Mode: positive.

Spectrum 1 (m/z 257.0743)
257.074:100[C8H14N2NaO6+ precursor] 239.064:52[C8H12N2NaO5+ (loss of H2O)] 104.107:25[C5H14NO+ (loss of C3NNaO5)] 140.068:18[C5H11NNaO2+ (loss of C3H3NO4)] 125.071:6[C6H9N2O+ (loss of C2H5NaO5)] 240.087:5 227.063:4[C7H12N2NaO5+ (loss of CH2O)] 212.128:4 86.096:4[C5H12N+ (loss of C3H2NNaO6)] 97.028:3[C5H5O2+ (loss of C3H9N2NaO4)] 125.000:3 84.960:3 108.044:3[C6H6NO+ (loss of C2H8NNaO5)] 80.948:3 167.079:3[C6H12N2NaO2+ (loss of C2H2O4)] 234.065:2 172.953:2 199.070:2 216.054:1 82.945:1 181.059:1 175.031:1
Result: Best ion formula, uncertain: C8H14N2NaO6+. Observed at 0.4 min.
Candidates for C8H14N2O6 [M+Na]+, with the chance of each: Ethylenediaminetriacetic acid, O=C(O)CNCCN(CC(=O)O)CC(=O)O 0.43; not listed 0.57

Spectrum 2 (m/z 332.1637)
332.163:100[C14H26N3O4S+ precursor] 212.111:62[C11H18NOS+ (loss of C3H8N2O3)] 154.123:46[C9H16NO+ (loss of C5H10N2O3S)] 97.011:38[C5H5S+] 137.096:28[C9H13O+ (loss of C5H13N3O3S)] 229.137:23[C11H21N2OS+ (loss of C3H5NO3)] 315.137:22[C14H23N2O4S+ (loss of NH3)] 195.083:21[C9H13N3S+•] 298.109:13 179.048:12 177.073:11[C11H13S+ (loss of C3H13N3O4)] 169.068:10[C9H13OS+ (loss of C5H13N3O3)] 184.133:10[C10H18NO2+ (loss of C4H8N2O2S)] 229.156:10 119.085:8[C9H11+] 86.006:8[C3H4NS+] 97.065:7[C6H9O+] 221.035:7 137.162:6 116.103:6 135.079:6 52.994:5
Result: Level 4: C14H25N3O4S | [M+H]+. Observed at 2.5 min.

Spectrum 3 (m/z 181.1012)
181.101:100[C14H13+ precursor] 166.078:88[C13H10+•] 165.070:37[C13H9+ (loss of CH4)] 116.972:12 153.070:10[C12H9+ (loss of C2H4)] 179.085:10 141.070:8[C11H9+ (loss of C3H4)] 56.965:7 140.068:6 140.951:6 116.002:5 167.081:5 134.012:4 103.054:2 115.054:2 97.991:1 139.988:1 148.963:1 63.984:1 70.027:1
Result: Ion formula C14H13+; adduct and structure open. Observed at 2.9 min.

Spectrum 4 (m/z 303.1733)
182.154:100[C11H20NO+ (loss of C3H7NO2S)] 303.173:97[C14H27N2O3S+ precursor] 240.141:41[C13H22NOS+ (loss of CH5NO2)] 286.146:31[C14H24NO3S+ (loss of NH3)] 223.115:12[C13H19OS+ (loss of CH8N2O2)] 163.113:10[C11H15O+ (loss of C3H12N2O2S)] 97.011:10[C5H5S+] 257.169:8 121.101:8[C9H13+ (loss of C5H14N2O3S)] 91.912:8 81.070:6[C6H9+] 112.100:6 70.065:6[C4H8N+] 79.054:5[C6H7+] 190.977:5 55.019:5
Result: Best ion formula, uncertain: C14H27N2O3S+. Likely class: Carboxylic acids and derivatives. Observed at 3.1 min.

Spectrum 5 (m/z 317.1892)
196.169:100[C12H22NO+ (loss of C3H7NO2S)] 317.190:64[C15H29N2O3S+ precursor] 254.157:33[C14H24NOS+ (loss of CH5NO2)] 300.162:13[C15H26NO3S+ (loss of NH3)] 237.131:11[C14H21OS+ (loss of CH8N2O2)] 299.138:10 271.181:9 272.167:9 137.041:7[C8H9S+ (loss of C7H20N2O3)] 127.871:6 148.079:6[C6H14NOS+ (loss of C9H15NO2)] 111.044:6[C6H7O2+] 149.132:6[C11H17+ (loss of C4H12N2O3S)] 67.055:5[C5H7+] 77.955:5 79.028:5
Result: C15H29N2O3S+; most likely C15H28N2O3S as [M+H]+. No structure assigned. Observed at 3.4 min.

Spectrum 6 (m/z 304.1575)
304.157:100[C14H26NO4S+ precursor] 240.142:65[C13H22NOS+ (loss of CH2O2 + H2O)] 286.147:43[C14H24NO3S+ (loss of H2O)] 258.151:38[C13H24NO2S+ (loss of CH2O2)] 223.115:29[C13H19OS+ (loss of CH7NO3)] 182.154:15[C11H20NO+ (loss of C3H6O3S)] 97.011:10[C5H5S+] 81.070:9[C6H9+] 205.106:8 76.021:8[C2H6NS+] 223.888:6 237.810:6 64.933:5 66.009:5
Result: Best ion formula, uncertain: C14H26NO4S+. Observed at 3.5 min.
Candidates for C14H25NO4S [M+H]+, with the chance of each: O=C(O)CCCCCCCCCC1NC(C(=O)O)CS1 (in silico) 0.18; not listed 0.82

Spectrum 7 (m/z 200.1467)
200.147:100[C11H22NS+ precursor] 116.053:48[C5H10NS+ (loss of C6H12)] 74.097:41[C4H12N+ (loss of C7H10S)] 74.006:26[C2H4NS+ (loss of C9H18)] 57.070:15[C4H9+ (loss of C7H13NS)] 69.070:15[C5H9+ (loss of C6H13NS)] 81.070:12[C6H9+ (loss of C5H13NS)] 55.055:12[C4H7+ (loss of C7H15NS)] 87.026:9[C4H7S+ (loss of C7H15N)] 126.160:8 193.860:7 114.956:7 183.120:6[C11H19S+ (loss of NH3)] 140.143:6[C9H18N+ (loss of C2H4S)] 164.923:6 67.054:6[C5H7+ (loss of C6H15NS)]
Result: Ion formula C11H22NS+; adduct and structure open. Observed at 4.4 min.

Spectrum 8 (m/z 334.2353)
334.235:100[C18H33NNaO3+ precursor] 105.070:36[C8H9+] 206.966:5 209.088:5 66.884:4
Result: Ion formula C18H33NNaO3+; adduct and structure open. This ion alone may not settle the call. Observed at 4.8 min.

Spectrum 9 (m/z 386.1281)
386.128:100[C18H20N5O3S+ precursor] 229.108:58[C12H13N4O+ (loss of C6H7NO2S)] 231.124:32[C12H15N4O+ (loss of C6H5NO2S)] 230.114:9 156.012:8[C6H6NO2S+] 106.065:7[C7H8N+] 129.096:7 100.039:6[C4H6NO2+] 54.017:5
Result: C18H20N5O3S+; most likely C18H19N5O3S as [M+H]+. No structure assigned. Observed at 5.2 min.
Candidates for C18H19N5O3S [M+H]+, with the chance of each: Nc1ccc(S(=O)(=O)Nc2nc3ccccc3nc2N2CCOCC2)cc1 0.11; not listed 0.89

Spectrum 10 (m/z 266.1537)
91.054:100[C7H7+ (loss of C11H13NO)] 225.112:18 266.153:14[C18H20NO+ precursor] 224.144:7[C16H18N+ (loss of C2H2O)] 249.184:6 95.085:4[C7H11+ (loss of C11H9NO)] 170.214:4 220.907:4 135.092:4 112.988:3 92.057:3
Result: Ion formula C18H20NO+; adduct and structure open. Observed at 5.2 min.

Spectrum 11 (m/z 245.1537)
149.060:100[C9H9O2+ (loss of C7H12)] 175.076:93[C11H11O2+ (loss of C5H10)] 245.153:90[C16H21O2+ precursor] 163.075:80[C10H11O2+ (loss of C6H10)] 189.091:29[C12H13O2+ (loss of C4H8)] 123.044:11[C7H7O2+ (loss of C9H14)] 203.106:11[C13H15O2+ (loss of C3H6)] 161.060:9[C10H9O2+ (loss of C6H12)] 69.070:9[C5H9+ (loss of C11H12O2)] 131.049:9[C9H7O+ (loss of C7H14O)] 227.145:6 83.086:6[C6H11+ (loss of C10H10O2)] 84.960:6 176.078:6 82.075:5 125.838:4
Result: Ion formula C16H21O2+; adduct and structure open. Observed at 5.2 min.

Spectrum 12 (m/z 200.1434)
200.144:100[C14H18N+ precursor] 74.097:28[C4H12N+ (loss of C10H6)] 117.960:25 172.112:24[C12H14N+ (loss of C2H4)] 131.975:5 149.985:4 100.075:4 155.975:4 144.081:4[C10H10N+ (loss of C4H8)] 62.973:3 120.094:3[C9H12+•]
Result: Ion formula C14H18N+; adduct and structure open. Observed at 5.6 min.

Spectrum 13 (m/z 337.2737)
81.070:100[C6H9+] 337.273:96[C21H37O3+ precursor] 95.086:84[C7H11+] 69.070:70[C5H9+] 67.055:63[C5H7+] 109.101:32[C8H13+] 107.086:26[C8H11+] 93.070:25[C7H9+] 123.117:22[C9H15+] 83.086:14[C6H11+] 79.054:14[C6H7+] 55.055:13[C4H7+] 57.034:13[C3H5O+] 121.101:11[C9H13+] 97.101:11[C7H13+] 91.054:10[C7H7+] 149.132:10[C11H17+ (loss of C10H20O3)] 135.117:9[C10H15+] 161.133:8[C12H17+ (loss of C9H20O3)] 105.070:7[C8H9+] 119.085:7[C9H11+] 91.910:6
Result: Ion formula C21H37O3+; adduct and structure open. Observed at 5.9 min.

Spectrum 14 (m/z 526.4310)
89.060:100 133.086:83 327.201:32[C14H31O8+ (loss of C13H29N)] 177.112:13 325.110:9 429.722:9 304.323:8 254.029:7 60.912:7 259.124:7 156.008:7 69.927:6 116.132:6
Result: C27H60NO8+; most likely C27H56O8 as [M+NH4]+. No structure assigned. Observed at 7.4 min.
Candidates for C27H56O8 [M+NH4]+, with the chance of each: CCCCCCCCCCCCCOCCOCCOCCOCCOCCOCCOCCO 0.19; CCCCCCCCCCCC(C)OCCOCCOCCOCCOCCOCCOCCO (in silico) 0.10; not listed 0.71

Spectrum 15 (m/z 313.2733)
313.274:100[C19H37O3+ precursor] 57.070:50[C4H9+] 71.086:45[C5H11+] 95.085:28[C7H11+] 85.101:24[C6H13+] 81.070:20[C6H9+] 109.101:11[C8H13+] 83.086:11[C6H11+] 248.899:8 57.034:8[C3H5O+] 123.117:8[C9H15+ (loss of C10H22O3)] 69.070:7[C5H9+] 67.054:7[C5H7+] 84.960:6 97.101:5[C7H13+] 144.185:5 140.852:4 142.865:4 57.012:4
Result: Ion formula C19H37O3+; adduct and structure open. Likely class: Glycerolipids. Observed at 7.7 min.

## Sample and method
Source: Homo sapiens
Acquired on: Q Exactive
Preparation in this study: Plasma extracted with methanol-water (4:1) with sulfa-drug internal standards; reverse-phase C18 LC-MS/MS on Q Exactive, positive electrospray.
This injection: material: blood plasma; time: Visit1; sampling clock time: 5:20; clinical group: sleep deprivation; method: C18 positive mode Q Exactive; extract: methanol-water (4:1)
Data set: ONR Primary - Human-Plasma
